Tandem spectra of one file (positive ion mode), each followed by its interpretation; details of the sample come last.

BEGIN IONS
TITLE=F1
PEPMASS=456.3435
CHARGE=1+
456.343 100 precursor
147.112 87 C6H15N2O2+
129.101 74
130.085 72 C6H12NO2+
204.134 45
186.123 10 C8H16N3O2+
264.232 8 C17H30NO+
282.242 7 C17H32NO2+
101.106 6 C5H13N2+
438.333 6
187.108 5
131.089 5
148.115 4
141.102 4 C7H13N2O+
END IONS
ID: Likely formula C24H45N3O5 ([M+H]+, ion C24H46N3O5+). Class: Carboxylic acids and derivatives. Observed at 8.4 min.
Chance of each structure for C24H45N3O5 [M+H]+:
- CCCCCCC=CCCCCCC(O)CC(=O)NCC(=O)NC(CCCCN)C(=O)O (in silico) (17%)
- none of these (83%)

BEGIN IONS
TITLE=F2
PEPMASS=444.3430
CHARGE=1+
444.343 100 precursor
147.112 81 C6H15N2O2+
130.085 71 C6H12NO2+
129.101 69
204.134 40
186.124 9
426.332 7 C23H44N3O4+ (H2O lost)
101.106 6 C5H13N2+
252.232 6 C16H30NO+
187.108 6 C8H15N2O3+
148.115 5
223.205 5 C15H27O+
131.089 4
141.102 4 C7H13N2O+
END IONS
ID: Likely formula C23H45N3O5 ([M+H]+, ion C23H46N3O5+). Observed at 8.4 min.
Chance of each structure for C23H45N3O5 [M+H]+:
- CCCCCCCCCCCCC(O)CC(=O)NCC(=O)NC(CCCCN)C(=O)O (in silico) (22%)
- none of these (78%)

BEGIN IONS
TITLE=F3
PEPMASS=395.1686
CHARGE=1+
395.168 100 precursor
209.078 18
309.131 17
295.115 16
195.063 6
223.093 4 C10H16NaO4+
281.098 3
296.120 3
310.133 2
210.083 2
149.023 1 C8H5O3+
224.097 1
127.036 1
297.122 1
END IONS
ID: Ion formula C18H28NaO8+; adduct and structure open. Observed at 8.9 min.

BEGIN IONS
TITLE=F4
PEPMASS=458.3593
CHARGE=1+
458.358 100 precursor
147.112 94 C6H15N2O2+
130.085 84 C6H12NO2+
129.101 82
204.134 52
237.220 13 C16H29O+
186.124 11
187.108 10 C11H13N3+•
101.106 8 C5H13N2+
141.101 7 C7H13N2O+
205.137 6
131.089 6
148.116 6
440.349 5
END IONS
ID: Likely formula C24H47N3O5 ([M+H]+, ion C24H48N3O5+). Observed at 9.0 min.
Chance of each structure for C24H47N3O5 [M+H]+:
- CCCCCCCCCCCCCC(O)CC(=O)NCC(=O)NC(CCCCN)C(=O)O (in silico) (20%)
- none of these (80%)

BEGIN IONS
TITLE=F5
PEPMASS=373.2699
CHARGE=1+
133.060 100 C4H9N2O3+
116.033 20 C4H6NO3+
338.234 13
97.100 12 C7H13+
95.084 12 C7H11+
121.101 11 C9H13+
135.117 10 C10H15+
134.063 10
149.131 9 C11H17+
205.195 7 C15H25+
223.207 7
109.100 5 C8H13+
123.115 5 C9H15+
240.232 5
END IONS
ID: Level 3: related to FA 15:1 amide of asparagine, with +H2O (+18.0106 Da). Ion formula C19H37N2O5+. The link is tentative. Observed at 9.5 min.

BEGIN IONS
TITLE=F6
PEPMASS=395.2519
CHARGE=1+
395.251 100 precursor
155.042 50 C4H8N2NaO3+
378.224 22 C19H33NNaO5+ (NH3 lost)
379.228 8
138.018 7 C6H4NO3+
306.241 5 C19H32NO2+ (H4NNaO3 lost)
156.044 5
149.023 4 C8H5O3+
129.100 4
393.300 4
197.055 3
115.049 3 C4H7N2O2+
105.068 3
280.222 3 C15H31NNaO2+
END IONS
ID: Likely formula C19H36N2O5 ([M+Na]+, ion C19H36N2NaO5+). Observed at 9.5 min.
Chance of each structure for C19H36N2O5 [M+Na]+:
- CCCCCCCCCCCCC(O)CC(=O)NC(CC(N)=O)C(=O)O (in silico) (14%)
- none of these (86%)

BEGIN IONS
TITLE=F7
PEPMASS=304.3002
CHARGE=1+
304.300 100 precursor
212.237 89 C14H30N+ (C7H8 lost)
213.240 13
105.068 3
95.085 3
121.100 3
97.100 3
109.099 2
134.955 2
END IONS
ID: [M]+ of C21H38N: Benzododecinium, CCCCCCCCCCCC[N+](C)(C)Cc1ccccc1, or an isomer much like it. Class: Benzene and substituted derivatives. Observed at 9.7 min.
Chance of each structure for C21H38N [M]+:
- Benzododecinium, CCCCCCCCCCCC[N+](C)(C)Cc1ccccc1 (92%)
- none of these (8%)

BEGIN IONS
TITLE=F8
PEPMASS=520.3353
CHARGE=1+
520.336 100 precursor
419.288 20
373.282 12
458.335 10 C25H45N3NaO3+ (CH2O3 lost)
306.204 6 C18H28NO3+
420.290 5
502.324 3 C26H45N3NaO5+ (H2O lost)
374.286 3
401.277 2
459.336 2
476.311 2
260.201 2
154.082 1 C6H13NNaO2+
156.100 1 C6H15NNaO2+
END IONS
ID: Likely formula C26H47N3O6 ([M+Na]+, ion C26H47N3NaO6+). Class: Peptidomimetics. Another ion of the same compound would help confirm this. Observed at 9.7 min.

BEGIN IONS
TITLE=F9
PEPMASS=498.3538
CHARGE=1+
238.216 100 C15H28NO+
470.359 87 C25H48N3O5+ (CO lost)
357.275 59
266.211 58 C16H28NO2+
153.127 54 C10H17O+
233.149 44 C10H21N2O4+
128.106 38
156.101 37
256.227 31 C15H30NO2+
154.158 31 C10H20N+
498.353 24 precursor
215.140 24 C13H17N3+•
385.270 23 C25H37O3+
471.363 22
END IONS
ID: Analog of Xefoampeptide B (CCCCCCCC1CC(=O)NC(CC(C)C)C(=O)NC(CC(C)C)C(=O)NC(C(C)C)C(=O)O1); mass difference +1.9793, +O -CH2. Ion C26H48N3O6+, neutral C26H47N3O6. The formula is firmer than the structure. Observed at 9.8 min.

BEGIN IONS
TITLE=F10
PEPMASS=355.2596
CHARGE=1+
133.060 100 C4H9N2O3+
116.033 19 C4H6NO3+
95.084 14 C7H11+
109.100 13 C8H13+
121.100 10 C9H13+
135.116 9 C10H15+
149.132 9 C11H17+
107.084 6 C8H11+
97.100 6 C7H13+
99.007 5 C4H3O3+
123.116 5 C9H15+
134.063 4
223.205 4 C15H27O+
205.195 4
END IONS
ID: Likely formula C19H34N2O4 ([M+H]+, ion C19H35N2O4+). Observed at 9.8 min.

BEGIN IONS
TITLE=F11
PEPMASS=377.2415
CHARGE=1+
377.241 100 precursor
155.042 99 C4H8N2NaO3+
360.215 16 C19H31NNaO4+ (NH3 lost)
138.015 13 C4H5NNaO3+
156.045 6
110.020 5 C3H5NNaO2+
361.219 4
349.217 3
288.228 2
109.035 2
137.031 2
END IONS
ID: Likely formula C19H34N2O4 ([M+Na]+, ion C19H34N2NaO4+). Class: Carboxylic acids and derivatives. Observed at 9.8 min.

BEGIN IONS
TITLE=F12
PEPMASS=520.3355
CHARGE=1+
520.335 100 precursor
451.314 29
419.287 19
452.315 12
314.203 8 C13H29N3NaO4+
405.314 8
373.289 7
144.080 7 C10H10N+
338.232 7 C19H32NO4+
309.179 6 C16H25N2O4+
133.059 6 C4H9N2O3+
458.331 6 C25H45N3NaO3+ (CH2O3 lost)
420.290 6
128.104 5
END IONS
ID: Likely formula C26H47N3O6 ([M+Na]+, ion C26H47N3NaO6+). Class: Peptidomimetics. Another ion of the same compound would help confirm this. Observed at 9.8 min.

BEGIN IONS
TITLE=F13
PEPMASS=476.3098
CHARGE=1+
476.309 100 precursor
391.257 26
278.171 7
122.080 6 C4H12NO3+
345.250 5
392.258 5
154.082 3 C6H13NNaO2+
292.190 2 C17H26NO3+
405.272 2
346.254 2
279.176 1
129.101 1
104.069 1 C4H10NO2+
260.162 1 C16H22NO2+
END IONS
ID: Likely formula C24H43N3O5 ([M+Na]+, ion C24H43N3NaO5+). Class: Peptidomimetics. Another ion of the same compound would help confirm this. Observed at 9.8 min.

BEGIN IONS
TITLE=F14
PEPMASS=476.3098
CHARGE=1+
476.309 100 precursor
405.272 25
391.254 9
359.270 6
292.190 6 C17H26NO3+
406.272 5
392.262 4
154.082 3
112.035 3
360.265 2
139.111 2 C9H15O+
404.291 2 C23H38N3O3+ (CH5NaO2 lost)
278.176 2
295.142 2
END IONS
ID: Likely formula C24H43N3O5 ([M+Na]+, ion C24H43N3NaO5+). Class: Peptidomimetics. Another ion of the same compound would help confirm this. Observed at 9.9 min.

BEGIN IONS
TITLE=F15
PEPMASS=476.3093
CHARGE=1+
476.309 100 precursor
405.272 23
292.189 7 C17H26NO3+
359.267 7 C22H35N2O2+
406.275 6
154.083 3 C6H13NNaO2+
360.271 2
293.192 1
387.259 1
273.193 1
407.279 1
224.201 1
404.289 1
274.178 1
END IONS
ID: Likely formula C24H43N3O5 ([M+Na]+, ion C24H43N3NaO5+). Class: Peptidomimetics. Another ion of the same compound would help confirm this. Observed at 9.9 min.

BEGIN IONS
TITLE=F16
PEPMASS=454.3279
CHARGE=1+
224.201 100 C14H26NO+
426.332 66 C23H44N3O4+ (CO lost)
139.111 65 C9H15O+
158.117 48 C8H16NO2+
154.159 45 C10H20N+
313.249 39 C22H33O+
252.195 38 C15H26NO2+
271.202 37
203.139 31 C9H19N2O3+
242.211 31 C14H28NO2+
225.199 25
270.207 19
427.337 17
112.111 16 C7H14N+
END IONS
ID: Likely formula C24H43N3O5 ([M+H]+, ion C24H44N3O5+). Class: Peptidomimetics. Observed at 9.9 min.

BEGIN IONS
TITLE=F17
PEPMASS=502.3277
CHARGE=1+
120.080 100 C8H10N+
156.101 68 C8H14NO2+
128.106 67 C7H14NO+
272.201 53 C18H26NO+
153.126 33 C10H17O+
474.332 28 C27H44N3O4+ (CO lost)
188.143 28 C13H18N+
203.139 21 C9H19N2O3+
290.211 20 C18H28NO2+
300.196 19 C19H26NO2+
361.248 17
192.102 15
318.206 13 C19H28NO3+
146.096 12 C10H12N+
END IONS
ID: Likely formula C28H43N3O5 ([M+H]+, ion C28H44N3O5+). Observed at 10.4 min.

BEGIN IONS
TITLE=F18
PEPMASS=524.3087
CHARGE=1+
524.309 100 precursor
453.271 18
340.188 9
522.297 7
454.276 5
407.265 4
341.192 3
284.220 2 C16H30NO3+
322.178 2
256.226 2 C15H30NO2+
245.186 1
451.259 1 C27H35N2O4+ (CH8NNaO lost)
154.082 1
408.272 1
END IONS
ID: Likely formula C28H43N3O5 ([M+Na]+, ion C28H43N3NaO5+). Another ion of the same compound would help confirm this. Observed at 10.4 min.

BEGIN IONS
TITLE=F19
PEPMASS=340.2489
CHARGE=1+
95.084 100 C7H11+
242.248 93 C15H32NO+ (C4H2O3 lost)
99.006 45 C4H3O3+
109.100 34 C8H13+
98.022 32 C4H4NO2+
116.033 28 C4H6NO3+
97.100 20 C7H13+
243.251 15
123.116 15 C9H15+
111.116 12 C8H15+
137.132 12 C10H17+
151.148 7
96.087 6
125.132 6 C9H17+
END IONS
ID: Likely formula C19H33NO4 ([M+H]+, ion C19H34NO4+). Observed at 10.5 min.

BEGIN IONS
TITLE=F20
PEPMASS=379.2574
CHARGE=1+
379.256 100 precursor
155.042 89 C4H8N2NaO3+
362.229 12 C19H33NNaO4+ (NH3 lost)
138.015 9 C4H5NNaO3+
351.231 5
156.046 4
363.235 3
110.021 2
END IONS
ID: Likely formula C19H36N2O4 ([M+Na]+, ion C19H36N2NaO4+). Class: Carboxylic acids and derivatives. Observed at 10.6 min.
Chance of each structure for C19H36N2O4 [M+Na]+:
- 4-amino-4-oxo-2-(pentadecanoylamino)butanoic acid, CCCCCCCCCCCCCCC(=O)NC(CC(N)=O)C(=O)O (in silico) (9%)
- none of these (91%)

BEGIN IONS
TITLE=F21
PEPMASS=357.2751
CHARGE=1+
133.060 100 C4H9N2O3+
95.084 21 C7H11+
242.248 20 C15H32NO+
116.033 19 C4H6NO3+
340.248 12 C19H34NO4+ (NH3 lost)
109.100 10 C8H13+
123.116 6 C9H15+
111.116 6 C8H15+
97.100 6 C7H13+
137.132 5 C10H17+
134.063 5
99.007 5 C4H3O3+
225.221 4 C15H29O+
98.022 4
END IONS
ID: Likely formula C19H36N2O4 ([M+H]+, ion C19H37N2O4+). Class: Carboxylic acids and derivatives. Observed at 10.6 min.

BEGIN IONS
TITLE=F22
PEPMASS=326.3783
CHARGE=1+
326.378 100 precursor
186.222 19 C12H28N+
187.225 3
184.207 1
END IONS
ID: [M]+ of C22H48N: Didecyl-dimethylammonium, CCCCCCCCCC[N+](C)(C)CCCCCCCCCC, or an isomer much like it. Class: Organonitrogen compounds. Observed at 11.0 min.
Chance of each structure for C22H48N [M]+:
- Didecyl-dimethylammonium, CCCCCCCCCC[N+](C)(C)CCCCCCCCCC (96%)
- none of these (4%)

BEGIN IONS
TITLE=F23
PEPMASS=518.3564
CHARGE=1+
518.356 100 precursor
405.272 20
419.287 11
406.273 7
292.189 7 C17H26NO3+
154.083 5 C6H13NNaO2+
420.293 3
359.265 3
306.204 2 C18H28NO3+
175.034 2 C5H7N2O5+
373.282 1
404.299 1
387.275 1
307.206 1
END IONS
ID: Likely formula C27H49N3O5 ([M+Na]+, ion C27H49N3NaO5+). Class: Carboxylic acids and derivatives. Observed at 11.1 min.

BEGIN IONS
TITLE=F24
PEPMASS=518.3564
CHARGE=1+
518.356 100 precursor
405.272 32
292.188 9
406.275 9
154.084 5 C6H13NNaO2+
419.289 4 C24H39N2O4+ (C3H10NNaO lost)
359.266 3
293.190 2
407.278 1
306.203 1
420.289 1
404.288 1
267.169 1
END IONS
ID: Likely formula C27H49N3O5 ([M+Na]+, ion C27H49N3NaO5+). Class: Carboxylic acids and derivatives. Observed at 11.1 min.

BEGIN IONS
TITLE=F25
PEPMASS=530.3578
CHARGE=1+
120.080 100 C8H10N+
272.201 42 C18H26NO+
318.206 37 C19H28NO3+
502.363 34 C29H48N3O4+ (CO lost)
290.212 24
188.143 21 C13H18N+
153.127 21 C10H17O+
231.170 18 C11H23N2O3+
300.196 16 C19H26NO2+
287.211 16 C18H27N2O+
174.128 12
389.279 12
431.291 11
417.273 10
END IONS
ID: Likely formula C30H47N3O5 ([M+H]+, ion C30H48N3O5+). Class: Peptidomimetics. Observed at 11.1 min.

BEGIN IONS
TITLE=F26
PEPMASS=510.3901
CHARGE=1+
154.158 100 C10H20N+
245.186 79 C12H25N2O3+
468.379 77 C26H50N3O4+ (C2H2O lost)
224.202 66
270.206 62 C15H28NO3+
383.290 55
270.242 55 C16H32NO2+
199.180 51 C11H23N2O+
482.393 51 C27H52N3O4+ (CO lost)
252.233 51
280.225 44 C17H30NO2+
299.233 42
139.112 39 C9H15O+
252.195 39 C15H26NO2+
END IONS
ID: Likely formula C28H51N3O5 ([M+H]+, ion C28H52N3O5+). Class: Peptidomimetics. Observed at 11.2 min.
Chance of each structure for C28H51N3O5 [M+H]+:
- Xefoampeptide A, CCCCCCCC1CC(=O)NC(CC(C)C)C(=O)NC(CC(C)C)C(=O)NC(CC(C)C)C(=O)O1 (11%)
- CCCCCCCCC1CC(=O)NC(CC(C)C)C(=O)NC(CC(C)C)C(=O)NC(C(C)C)C(=O)O1 (in silico) (5%)
- none of these (84%)

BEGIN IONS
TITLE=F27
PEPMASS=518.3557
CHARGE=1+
518.356 100 precursor
405.272 24
292.188 6
419.288 5
406.275 5
154.083 3 C6H13NNaO2+
359.266 2
306.204 1 C18H28NO3+
420.291 1
293.191 1
407.278 1
360.271 1
373.282 1
END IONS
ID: Likely formula C27H49N3O5 ([M+Na]+, ion C27H49N3NaO5+). Class: Carboxylic acids and derivatives. Observed at 11.2 min.

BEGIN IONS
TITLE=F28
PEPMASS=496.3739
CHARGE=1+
468.379 100 C26H50N3O4+ (CO lost)
224.201 76
154.158 70 C10H20N+
270.207 51
238.217 43 C15H28NO+
355.295 42
139.111 41
242.211 37
245.186 36
256.227 35 C15H30NO2+
252.195 34
153.127 33 C10H17O+
383.289 28
267.243 28
END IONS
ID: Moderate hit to Xefoampeptide B, CCCCCCCC1CC(=O)NC(CC(C)C)C(=O)NC(CC(C)C)C(=O)NC(C(C)C)C(=O)O1; C27H49N3O5 as [M+H]+. The formula is firmer than the structure. (Organic acids and derivatives > Peptidomimetics). Observed at 11.2 min.

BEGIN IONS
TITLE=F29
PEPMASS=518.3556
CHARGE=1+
518.356 100 precursor
419.288 27
306.204 6
420.291 6
154.084 2 C6H13NNaO2+
373.283 2
307.207 1
421.295 1
405.272 1
END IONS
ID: Likely formula C27H49N3O5 ([M+Na]+, ion C27H49N3NaO5+). Observed at 11.2 min.

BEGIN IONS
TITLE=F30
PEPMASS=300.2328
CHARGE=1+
105.069 100 C8H9+
300.231 15 precursor
95.084 14 C7H11+
95.049 12 C6H7O+
179.143 9 C12H19O+
103.053 9 C8H7+
106.072 8
97.100 6 C7H13+
122.096 3
109.100 3
119.085 3
109.064 2
123.079 2
END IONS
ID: Ion formula C20H30NO+; adduct and structure open. Observed at 11.4 min.

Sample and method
Sample origin: Photorhabdus or Xenorhabdus
Mass spectrometer: impact
Preparation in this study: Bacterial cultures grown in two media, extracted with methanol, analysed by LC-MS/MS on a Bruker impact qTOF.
Sample metadata: extract: methanol; material: bacterial culture extract; method: Bruker impact qTOF LC-MS/MS
Data set: PhotoXeno Thai screen
